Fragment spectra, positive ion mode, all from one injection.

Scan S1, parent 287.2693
strong (>30%): 226.217 [C14H28NO+]
medium (5-30%): 270.243 [C16H32NO2+] 287.269 [precursor]
weak (<5%): 88.076
Annotation: Likely formula C16H34N2O2 ([M+H]+, ion C16H35N2O2+). tR 8.3 min.
Possible structures for C16H34N2O2 [M+H]+ (probability): N-[2-(2-hydroxyethylamino)ethyl]dodecanamide, CCCCCCCCCCCC(=O)NCCNCCO 23% | not listed 77%

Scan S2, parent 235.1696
strong (>30%): 235.170 [precursor]
medium (5-30%): 179.107 [C11H15O2+]
weak (<5%): 95.085 [C7H11+] 109.102 [C8H13+] 121.101 [C9H13+] 131.085 [C10H11+] 133.101 [C10H13+] 147.082 152.948 153.112 170.958 217.123
Annotation: Composition C15H23O2+; not identified further. tR 9.0 min.

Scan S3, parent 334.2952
strong (>30%): 111.044 [C6H7O2+] 129.055 [C6H9O3+] 153.128 [C10H17O+] 171.138 [C10H19O2+] 334.296 [precursor]
medium (5-30%): 88.076 [C4H10NO+] 101.060 [C5H9O2+] 130.087 [C6H12NO2+] 135.117 [C10H15+] 147.065 [C6H11O4+] 204.160 [C10H22NO3+] 260.222 [C14H30NO3+] 281.175 299.185
Annotation: Tentative composition C18H40NO4+. tR 8.6 min.

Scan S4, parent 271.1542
strong (>30%): 99.008 [C4H3O3+] 133.101 [C10H13+] 151.112 [C10H15O+] 161.096 [C11H13O+] 179.107 [C11H15O2+] 189.091 [C12H13O2+] 225.113 [C12H17O4+]
medium (5-30%): 81.070 [C6H9+] 83.086 [C6H11+] 91.054 [C7H7+] 93.070 [C7H9+] 109.029 [C6H5O2+] 119.086 [C9H11+] 207.102 [C12H15O3+]
Annotation: Composition C14H23O5+; not identified further. tR 8.8 min.

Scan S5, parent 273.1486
strong (>30%): 145.065 [C10H9O+] 273.147 [precursor]
medium (5-30%): 157.065 [C11H9O+] 171.081 [C12H11O+] 227.143 [C16H19O+] 255.252
weak (<5%): 81.070 107.086 119.085 121.101 131.085 196.141 227.084 255.138
Annotation: Composition C17H21O3+; not identified further. tR 9.0 min.

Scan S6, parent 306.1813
strong (>30%): 120.056 [C6H6N3+]
medium (5-30%): 95.086 [C7H11+] 109.101 [C8H13+] 119.086 [C9H11+] 137.096 [C9H13O+] 155.107 [C9H15O2+] 173.118 [C9H17O3+]
weak (<5%): 187.133 [C10H19O3+]
Annotation: Tentative composition C16H24N3O3+. tR 8.8 min.

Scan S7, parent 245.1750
strong (>30%): 81.070 [C6H9+] 83.086 [C6H11+] 95.086 [C7H11+] 107.086 [C8H11+] 163.148 [C12H19+] 173.133 [C13H17+] 181.159 [C12H21O+] 245.175 [precursor]
medium (5-30%): 93.070 [C7H9+] 97.065 [C6H9O+] 97.101 [C7H13+] 121.101 [C9H13+] 125.096 [C8H13O+] 227.165 [C13H23O3+]
Annotation: Level 3: C13H24O4 | [M+H]+ | Brassylic acid or isomer | C(CCCCCCCCCC(=O)O)CC(=O)O The spectrum does not place double bonds or branches. tR 8.7 min.

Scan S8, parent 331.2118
strong (>30%): 83.086 [C6H11+] 97.101 [C7H13+] 125.096 [C8H13O+] 175.097 [C8H15O4+] 189.112 [C9H17O4+]
medium (5-30%): 107.086 [C8H11+] 111.081 [C7H11O+] 129.091 [C7H13O2+] 139.076 [C8H11O2+] 139.112 [C9H15O+] 143.107 [C8H15O2+] 157.086 [C8H13O3+] 171.102 [C9H15O3+] 313.201 [C17H29O5+]
Annotation: Likely formula C17H30O6 ([M+H]+, ion C17H31O6+). tR 9.0 min.

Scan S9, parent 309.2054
strong (>30%): 81.070 [C6H9+] 93.070 [C7H9+] 95.086 [C7H11+] 107.086 [C8H11+] 121.101 [C9H13+] 135.117 [C10H15+] 255.175 [C18H23O+] 263.201 273.185 [C18H25O2+] 291.196 [C18H27O3+] 309.205 [precursor]
medium (5-30%): 133.101 [C10H13+] 145.102 [C11H13+] 147.117 [C11H15+]
Annotation: Level 3: related to the [M+H]+ ion of 4-acetyloxy-8-(3-oxo-2-pent-2-enylcyclopenten-1-yl)octanoic acid, CCC=CCC1=C(CCCCC(CCC(=O)O)OC(C)=O)CCC1=O, with -C2H2O (-42.0106 Da). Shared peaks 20, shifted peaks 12. Formula C18H28O4, [M+H]+. Probably an acetyl group removed; the site is not known. Treat the relationship as a lead only. tR 9.1 min.

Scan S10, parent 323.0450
strong (>30%): 216.982 [C9H7Cl2O2+]
medium (5-30%): 172.956 [C7H3Cl2O+]
weak (<5%): 89.060
Annotation: Likely formula C13H16Cl2O5 ([M+H]+, ion C13H17Cl2O5+). Class: Benzene and substituted derivatives. tR 8.0 min.
Possible structures for C13H16Cl2O5 [M+H]+ (probability): 2-[2-(2-hydroxyethoxy)ethoxy]ethyl 2,5-dichlorobenzoate, O=C(OCCOCCOCCO)c1cc(Cl)ccc1Cl 7% | O=C(OCCOCCOCCO)c1c(Cl)cccc1Cl (in silico) 4% | O=C(OCCOCCOCCO)c1ccc(Cl)cc1Cl (in silico) 3% | not listed 86%

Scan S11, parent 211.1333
strong (>30%): 81.034 [C5H5O+] 83.050 [C5H7O+] 83.086 [C6H11+] 95.049 [C6H7O+] 147.117 [C11H15+] 157.102 [C12H13+] 175.112 [C12H15O+] 193.123 [C12H17O2+] 211.132 [precursor]
medium (5-30%): 81.070 [C6H9+] 91.055 [C7H7+] 95.086 [C7H11+] 105.070 [C8H9+] 119.086 [C9H11+]
Annotation: Composition C12H19O3+; not identified further. tR 8.4 min.
Possible structures for C12H18O3 [M+H]+ (probability): 2-furan-octanoic acid, O=C(O)CCCCCCCc1ccco1 47% | not listed 53%

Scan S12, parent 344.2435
strong (>30%): 263.201 [C17H27O2+] 273.185 [C18H25O2+] 291.195 [C18H27O3+] 309.206 [C18H29O4+]
medium (5-30%): 81.070 [C6H9+] 93.070 [C7H9+] 95.086 [C7H11+] 121.101 [C9H13+] 131.086 [C10H11+] 135.117 [C10H15+] 175.112 [C12H15O+] 227.180 [C17H23+] 245.190 [C17H25O+] 255.174 [C18H23O+]
Annotation: Likely formula C18H30O5 ([M+NH4]+, ion C18H34NO5+). tR 9.1 min.

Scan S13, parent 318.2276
strong (>30%): 91.054 [C7H7+] 201.165 [C15H21+] 219.175 [C15H23O+] 237.185 [C15H25O2+] 280.189
medium (5-30%): 81.070 [C6H9+] 95.085 [C7H11+] 109.101 [C8H13+] 121.101 [C9H13+] 135.117 [C10H15+] 226.218 [C14H28NO+] 247.168 265.180 [C16H25O3+] 283.189
Annotation: Composition C16H32NO5+; not identified further. tR 8.1 min.

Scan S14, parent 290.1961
strong (>30%): 245.139 [C12H21O5+]
medium (5-30%): 121.101 [C9H13+] 135.117 [C10H15+] 139.112 [C9H15O+] 163.112 [C11H15O+] 227.128 [C12H19O4+] 273.170 [C14H25O5+]
weak (<5%): 79.055 93.070 111.117 [C8H15+] 145.102 [C11H13+] 181.123 [C11H17O2+] 185.117 [C10H17O3+] 191.107
Annotation: Composition C14H28NO5+; not identified further. tR 8.1 min.

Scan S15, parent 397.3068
strong (>30%): 154.123 [C9H16NO+] 171.150 [C9H19N2O+] 210.186 [C13H24NO+]
medium (5-30%): 109.101 [C8H13+] 226.181 [C13H24NO2+] 227.212 [C13H27N2O+] 361.285 [C22H37N2O2+] 362.271 [C22H36NO3+] 379.299 397.309 [precursor]
weak (<5%): 93.070 150.851 172.134 332.221
Annotation: Likely formula C22H40N2O4 ([M+H]+, ion C22H41N2O4+). tR 9.1 min.
Possible structures for C22H40N2O4 [M+H]+ (probability): NC(=O)CC1(CNC(=O)CCCCCCCCCCCC(=O)O)CCCCC1 (in silico) 11% | not listed 89%

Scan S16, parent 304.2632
strong (>30%): 219.175 [C15H23O+]
medium (5-30%): 86.097 [C5H12N+] 304.260
weak (<5%): 118.086 203.143
Annotation: Likely formula C20H33NO ([M+H]+, ion C20H34NO+). tR 8.1 min.
Possible structures for C20H33NO [M+H]+ (probability): 2,6-ditert-butyl-4-(piperidin-1-ylmethyl)phenol, CC(C)(C)c1cc(CN2CCCCC2)cc(C(C)(C)C)c1O 39% | 2,6-ditert-butyl-4-[(cyclopentylamino)methyl]phenol, CC(C)(C)c1cc(CNC2CCCC2)cc(C(C)(C)C)c1O 4% | not listed 57%

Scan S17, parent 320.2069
strong (>30%): 111.044 [C6H7O2+] 115.076 [C6H11O2+] 125.096 [C8H13O+] 129.055 [C6H9O3+] 143.070 [C7H11O3+] 161.081 [C7H13O4+]
medium (5-30%): 97.101 [C7H13+] 101.060 [C5H9O2+] 143.107 [C8H15O2+] 147.065 [C6H11O4+] 157.123 [C9H17O2+] 253.144 [C14H21O4+] 289.164 303.181 [C15H27O6+]
Annotation: Composition C15H30NO6+; not identified further. tR 8.6 min.

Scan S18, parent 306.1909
strong (>30%): 133.101 [C10H13+] 151.112 [C10H15O+] 179.107 [C11H15O2+] 197.154 [C12H21O2+] 215.128 [C11H19O4+] 225.149 [C13H21O3+] 243.159 [C13H23O4+]
medium (5-30%): 91.054 [C7H7+] 107.086 [C8H11+] 109.102 [C8H13+] 161.097 [C11H13O+] 169.123 [C10H17O2+] 197.117 [C11H17O3+] 289.164 [C14H25O6+]
Annotation: Tentative composition C14H28NO6+. tR 8.9 min.

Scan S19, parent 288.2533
strong (>30%): 116.071 [C5H10NO2+] 118.123 [C6H16NO+] 288.253 [precursor]
medium (5-30%): 83.086 [C6H11+] 100.112 [C6H14N+] 102.055 [C4H8NO2+] 106.086 [C4H12NO2+] 270.243 [C16H32NO2+]
weak (<5%): 85.101 [C6H13+] 86.060 88.076 [C4H10NO+] 144.102 [C7H14NO2+] 165.113 253.180
Annotation: Likely formula C16H33NO3 ([M+H]+, ion C16H34NO3+). tR 8.9 min.

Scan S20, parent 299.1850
strong (>30%): 101.060 [C5H9O2+] 111.044 [C6H7O2+] 129.055 [C6H9O3+] 135.117 [C10H15+] 153.128 [C10H17O+]
medium (5-30%): 81.070 [C6H9+] 83.049 [C5H7O+] 93.070 [C7H9+] 95.086 [C7H11+] 97.065 [C6H9O+] 107.086 [C8H11+] 147.065 [C6H11O4+] 171.138 [C10H19O2+] 281.175 [C16H25O4+]
Annotation: Composition C16H27O5+; not identified further. tR 8.6 min.

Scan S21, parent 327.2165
strong (>30%): 121.101 [C9H13+] 263.201 273.185 [C18H25O2+] 291.195 [C18H27O3+]
medium (5-30%): 81.070 [C6H9+] 93.070 [C7H9+] 95.086 [C7H11+] 107.086 [C8H11+] 131.086 [C10H11+] 133.101 [C10H13+] 135.117 [C10H15+] 175.112 [C12H15O+] 255.175 [C18H23O+] 309.206 [C18H29O4+]
Annotation: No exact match. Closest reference: FA 18:2;O3 ([M+H-H2O]+ 311.2217), shifted by +15.9949 (+O). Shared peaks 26, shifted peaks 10. Ion formula C18H31O5+. Likely change: an extra oxygen (hydroxylated or oxidized form). Treat the relationship as a lead only. tR 9.1 min.

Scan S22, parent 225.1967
strong (>30%): 180.175 [C12H22N+]
medium (5-30%): 81.070 [C6H9+] 93.070 [C7H9+] 95.086 [C7H11+] 107.086 [C8H11+] 110.097 [C7H12N+] 121.101 [C9H13+] 124.112 [C8H14N+] 138.128 [C9H16N+] 163.149 [C12H19+] 208.170 [C13H22NO+] 225.197 [precursor]
weak (<5%): 96.081 [C6H10N+] 190.160 [C13H20N+]
Annotation: Likely formula C13H24N2O ([M+H]+, ion C13H25N2O+). tR 8.3 min.

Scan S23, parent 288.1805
strong (>30%): 189.091 [C12H13O2+] 225.113 [C12H17O4+]
medium (5-30%): 107.049 [C7H7O+] 109.029 [C6H5O2+] 111.081 [C7H11O+] 133.101 [C10H13+] 161.096 [C11H13O+] 171.081 [C12H11O+] 207.102 [C12H15O3+] 235.169 253.144 [C14H21O4+] 253.180
weak (<5%): 97.029 179.107 [C11H15O2+]
Annotation: Likely formula C14H22O5 ([M+NH4]+, ion C14H26NO5+). tR 8.4 min.

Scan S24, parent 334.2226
strong (>30%): 101.060 [C5H9O2+] 111.044 [C6H7O2+] 129.055 [C6H9O3+] 135.117 [C10H15+] 147.065 [C6H11O4+] 153.128 [C10H17O+] 171.138 [C10H19O2+] 299.185 [C16H27O5+]
medium (5-30%): 83.049 [C5H7O+] 88.076 97.065 [C6H9O+] 107.086 [C8H11+] 281.175 [C16H25O4+] 317.196 [C16H29O6+]
Annotation: Composition C16H32NO6+; not identified further. tR 8.6 min.

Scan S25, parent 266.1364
strong (>30%): 266.137 [precursor]
medium (5-30%): 87.044 [C4H7O2+] 220.131 [C11H19NNaO2+]
weak (<5%): 166.804
Annotation: Composition C12H21NNaO4+; not identified further. tR 8.0 min.

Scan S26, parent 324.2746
strong (>30%): 115.112 [C7H15O+] 117.091 [C6H13O2+] 173.154 [C10H21O2+] 307.248 [C16H35O5+]
medium (5-30%): 141.127 [C9H17O+]
weak (<5%): 157.123 175.133 [C9H19O3+]
Annotation: Likely formula C16H34O5 ([M+NH4]+, ion C16H38NO5+). tR 9.0 min.
Possible structures for C16H34O5 [M+NH4]+ (probability): CCCCOCC(C)OCC(C)OCC(C)OCC(C)O 45% | 3-[3-[3-(3-butoxypropoxy)propoxy]propoxy]propan-1-ol, CCCCOCCCOCCCOCCCOCCCO 16% | 2-[2-[2-(2-butoxypropoxy)propoxy]propoxy]propan-1-ol, CCCCOC(C)COC(C)COC(C)COC(C)CO 4% | not listed 35%

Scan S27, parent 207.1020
strong (>30%): 107.049 [C7H7O+] 109.029 [C6H5O2+] 161.096 [C11H13O+] 189.091 [C12H13O2+]
medium (5-30%): 91.054 [C7H7+] 93.070 [C7H9+] 95.049 [C6H7O+] 105.070 [C8H9+] 111.081 [C7H11O+] 119.086 [C9H11+] 133.102 [C10H13+] 143.086 [C11H11+] 171.081 [C12H11O+] 207.102 [precursor]
Annotation: Composition C12H15O3+; not identified further. Co-elutes with S23, which gives this ion as a fragment: possibly formed in the source. tR 8.4 min.

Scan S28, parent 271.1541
strong (>30%): 109.029 [C6H5O2+] 161.096 [C11H13O+] 189.091 [C12H13O2+] 225.113 [C12H17O4+]
medium (5-30%): 95.086 [C7H11+] 97.029 [C5H5O2+] 107.049 [C7H7O+] 111.081 [C7H11O+] 133.101 [C10H13+] 143.086 [C11H11+] 145.065 [C10H9O+] 171.081 [C12H11O+] 179.107 [C11H15O2+] 207.102 [C12H15O3+]
Annotation: Composition C14H23O5+; not identified further. tR 8.4 min.

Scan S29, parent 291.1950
strong (>30%): 291.195 [precursor]
medium (5-30%): 79.055 [C6H7+] 81.070 [C6H9+] 93.070 [C7H9+] 95.086 [C7H11+] 107.086 [C8H11+] 121.101 [C9H13+] 133.101 [C10H13+] 135.117 [C10H15+] 149.023 163.112 [C11H15O+] 175.112 [C12H15O+] 255.175 [C18H23O+] 273.186 [C18H25O2+]
Annotation: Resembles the [M+H-H2O]+ spectrum of FA 18:3;O (m/z 277.2162); the precursor differs by +O -H2. (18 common, 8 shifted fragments) Ion formula C18H27O3+. The formula is firmer than the structure. tR 9.1 min.

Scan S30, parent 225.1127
strong (>30%): 91.055 [C7H7+] 99.008 [C4H3O3+] 107.049 [C7H7O+] 109.029 [C6H5O2+] 133.101 [C10H13+] 161.096 [C11H13O+] 189.092 [C12H13O2+] 225.112 [precursor]
medium (5-30%): 81.070 [C6H9+] 83.086 [C6H11+] 93.070 [C7H9+] 95.086 [C7H11+] 105.070 [C8H9+] 151.112 [C10H15O+]
Annotation: Composition C12H17O4+; not identified further. tR 8.9 min.

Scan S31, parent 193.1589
strong (>30%): 95.086 [C7H11+] 175.149 [C13H19+] 193.159 [precursor]
medium (5-30%): 81.070 [C6H9+] 93.070 [C7H9+] 105.070 [C8H9+] 107.086 [C8H11+] 109.102 [C8H13+] 119.086 [C9H11+] 133.101 [C10H13+] 135.117 [C10H15+] 147.117 [C11H15+] 149.133 [C11H17+] 152.017
Annotation: Composition C13H21O+; not identified further. Possibly formed in the source. tR 8.2 min.

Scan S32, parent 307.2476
strong (>30%): 115.112 [C7H15O+] 117.091 [C6H13O2+] 173.154 [C10H21O2+]
medium (5-30%): 97.101 [C7H13+] 101.096 [C6H13O+] 119.085 [C9H11+] 141.127 [C9H17O+] 149.024 157.123 [C9H17O2+] 289.224 307.246 [precursor]
Annotation: Composition C16H35O5+; not identified further. Class: Organooxygen compounds. Co-elutes with S26, which gives this ion as a fragment: possibly formed in the source. tR 9.0 min.

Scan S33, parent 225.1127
strong (>30%): 107.049 [C7H7O+] 109.029 [C6H5O2+] 133.101 [C10H13+] 161.097 [C11H13O+] 171.081 [C12H11O+] 189.091 [C12H13O2+] 225.112 [precursor]
medium (5-30%): 81.070 [C6H9+] 95.086 [C7H11+] 111.081 [C7H11O+] 143.086 [C11H11+] 179.107 [C11H15O2+] 197.154 207.101 [C12H15O3+]
Annotation: Composition C12H17O4+; not identified further. Possibly an in-source product of S28. tR 8.4 min.

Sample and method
Instrument: Q-Exactive
Sample: run type: blank; method: Q-Exactive LC-MS/MS
Dataset: DOM Scripps Pier - 02162016
Repository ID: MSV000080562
